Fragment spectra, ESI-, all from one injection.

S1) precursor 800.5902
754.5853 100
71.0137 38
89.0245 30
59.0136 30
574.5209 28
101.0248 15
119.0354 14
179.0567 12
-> Ion formula C44H82NO11-; adduct and structure open. Class: Sphingolipids. (p = 0.98).
Peak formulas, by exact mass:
754.5853: C43H80NO9-
574.5209: C37H68NO3-
179.0567: C6H11O6-
119.0354: C4H7O4-
101.0248: C4H5O3-
89.0245: C3H5O3-
71.0137: C3H3O2-
59.0136: C2H3O2-

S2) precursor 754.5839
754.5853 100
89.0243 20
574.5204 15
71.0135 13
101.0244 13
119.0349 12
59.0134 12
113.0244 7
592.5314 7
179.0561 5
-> Ion formula C43H80NO9-; adduct and structure open. (p = 1.00).
Peak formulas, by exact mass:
754.5853: C43H80NO9- precursor
592.5314: C37H70NO4-
574.5204: C37H68NO3-
179.0561: C6H11O6-
119.0349: C4H7O4-
113.0244: C5H5O3-
101.0244: C4H5O3-
89.0243: C3H5O3-
71.0135: C3H3O2-
59.0134: C2H3O2-

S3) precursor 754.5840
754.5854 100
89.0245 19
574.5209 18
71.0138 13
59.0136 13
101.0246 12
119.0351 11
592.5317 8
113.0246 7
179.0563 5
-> Ion formula C43H80NO9-; adduct and structure open. Class: Sphingolipids. (p = 1.00).
Peak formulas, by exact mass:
754.5854: C43H80NO9- precursor
592.5317: C37H70NO4-
574.5209: C37H68NO3-
179.0563: C6H11O6-
119.0351: C4H7O4-
113.0246: C5H5O3-
101.0246: C4H5O3-
89.0245: C3H5O3-
71.0138: C3H3O2-
59.0136: C2H3O2-

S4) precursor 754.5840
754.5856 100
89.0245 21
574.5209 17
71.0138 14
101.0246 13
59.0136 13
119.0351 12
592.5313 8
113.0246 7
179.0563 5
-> Ion formula C43H80NO9-; adduct and structure open. Class: Sphingolipids. (p = 1.00).
Peak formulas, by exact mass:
754.5856: C43H80NO9- precursor
592.5313: C37H70NO4-
574.5209: C37H68NO3-
179.0563: C6H11O6-
119.0351: C4H7O4-
113.0246: C5H5O3-
101.0246: C4H5O3-
89.0245: C3H5O3-
71.0138: C3H3O2-
59.0136: C2H3O2-

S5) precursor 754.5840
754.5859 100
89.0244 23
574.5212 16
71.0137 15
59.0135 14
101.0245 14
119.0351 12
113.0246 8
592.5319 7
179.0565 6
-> Ion formula C43H80NO9-; adduct and structure open. Class: Sphingolipids. (p = 1.00).
Peak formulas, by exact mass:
754.5859: C43H80NO9- precursor
592.5319: C37H70NO4-
574.5212: C37H68NO3-
179.0565: C6H11O6-
119.0351: C4H7O4-
113.0246: C5H5O3-
101.0245: C4H5O3-
89.0244: C3H5O3-
71.0137: C3H3O2-
59.0135: C2H3O2-

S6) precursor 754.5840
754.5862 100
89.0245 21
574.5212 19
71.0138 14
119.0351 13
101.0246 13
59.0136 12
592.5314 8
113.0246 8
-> Ion formula C43H80NO9-; adduct and structure open. Class: Sphingolipids. (p = 1.00).
Peak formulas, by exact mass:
754.5862: C43H80NO9- precursor
592.5314: C37H70NO4-
574.5212: C37H68NO3-
119.0351: C4H7O4-
113.0246: C5H5O3-
101.0246: C4H5O3-
89.0245: C3H5O3-
71.0138: C3H3O2-
59.0136: C2H3O2-

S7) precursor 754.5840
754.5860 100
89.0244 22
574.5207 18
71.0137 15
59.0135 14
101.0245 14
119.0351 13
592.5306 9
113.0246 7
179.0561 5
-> Ion formula C43H80NO9-; adduct and structure open. Class: Sphingolipids. (p = 1.00).
Peak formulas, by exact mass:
754.5860: C43H80NO9- precursor
592.5306: C37H70NO4-
574.5207: C37H68NO3-
179.0561: C6H11O6-
119.0351: C4H7O4-
113.0246: C5H5O3-
101.0245: C4H5O3-
89.0244: C3H5O3-
71.0137: C3H3O2-
59.0135: C2H3O2-

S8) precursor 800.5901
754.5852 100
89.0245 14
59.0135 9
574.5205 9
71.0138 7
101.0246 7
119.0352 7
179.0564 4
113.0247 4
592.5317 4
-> Ion formula C44H82NO11-; adduct and structure open. Class: Sphingolipids. (p = 0.98).
Peak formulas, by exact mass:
754.5852: C43H80NO9-
574.5205: C37H68NO3-
179.0564: C6H11O6-
119.0352: C4H7O4-
113.0247: C5H5O3-
101.0246: C4H5O3-
89.0245: C3H5O3-
71.0138: C3H3O2-
59.0135: C2H3O2-

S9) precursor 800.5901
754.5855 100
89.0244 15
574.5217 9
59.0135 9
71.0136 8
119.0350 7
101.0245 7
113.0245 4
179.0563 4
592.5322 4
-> Ion formula C44H82NO11-; adduct and structure open. Class: Sphingolipids. (p = 0.98).
Peak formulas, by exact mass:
754.5855: C43H80NO9-
574.5217: C37H68NO3-
179.0563: C6H11O6-
119.0350: C4H7O4-
113.0245: C5H5O3-
101.0245: C4H5O3-
89.0244: C3H5O3-
71.0136: C3H3O2-
59.0135: C2H3O2-

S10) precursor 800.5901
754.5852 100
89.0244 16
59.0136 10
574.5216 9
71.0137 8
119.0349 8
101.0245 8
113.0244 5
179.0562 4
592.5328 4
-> Ion formula C44H82NO11-; adduct and structure open. Class: Sphingolipids. (p = 0.98).
Peak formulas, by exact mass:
754.5852: C43H80NO9-
592.5328: C37H70NO4-
574.5216: C37H68NO3-
179.0562: C6H11O6-
119.0349: C4H7O4-
113.0244: C5H5O3-
101.0245: C4H5O3-
89.0244: C3H5O3-
71.0137: C3H3O2-
59.0136: C2H3O2-

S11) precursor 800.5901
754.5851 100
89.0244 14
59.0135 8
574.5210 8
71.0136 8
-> Ion formula C44H82NO11-; adduct and structure open. Class: Sphingolipids. (p = 0.98).
Peak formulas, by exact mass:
754.5851: C43H80NO9-
574.5210: C37H68NO3-
89.0244: C3H5O3-
71.0136: C3H3O2-
59.0135: C2H3O2-

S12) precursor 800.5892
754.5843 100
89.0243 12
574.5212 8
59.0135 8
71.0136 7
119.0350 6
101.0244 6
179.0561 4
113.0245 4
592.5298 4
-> Ion formula C44H82NO11-; adduct and structure open. Class: Sphingolipids. (p = 0.98).
Peak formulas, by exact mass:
754.5843: C43H80NO9-
574.5212: C37H68NO3-
179.0561: C6H11O6-
119.0350: C4H7O4-
113.0245: C5H5O3-
101.0244: C4H5O3-
89.0243: C3H5O3-
71.0136: C3H3O2-
59.0135: C2H3O2-
